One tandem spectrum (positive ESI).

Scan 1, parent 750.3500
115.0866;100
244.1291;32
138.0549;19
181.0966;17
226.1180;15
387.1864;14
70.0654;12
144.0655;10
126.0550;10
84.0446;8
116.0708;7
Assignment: The ion is best explained as C29H56N3O19+. It comes off at 25 s.
Peaks:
  244.1291 = C10H18N3O4+
  226.1180 = C10H16N3O3+
  181.0966 = C9H13N2O2+
  144.0655 = C6H10NO3+
  138.0549 = C7H8NO2+
  126.0550 = C6H8NO2+
  116.0708 = C5H10NO2+
  115.0866 = C5H11N2O+
  84.0446 = C4H6NO+
  70.0654 = C4H8N+

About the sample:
Sample origin: Mus musculus
Acquired on: Q Exactive
Preparation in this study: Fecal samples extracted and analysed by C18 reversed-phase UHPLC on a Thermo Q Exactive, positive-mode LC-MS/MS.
Time: before sleep disruption
Treatment: control (no sleep disruption)
Medium: high-fat diet
Strain: C57BL/6N
Latitude and longitude as deposited: 42.06 N, 87.67 W
Method: C18 RP UHPLC, Q Exactive, positive mode
Material: feces
Study: ONR MouseStudy
Tags: Sleep Disruption
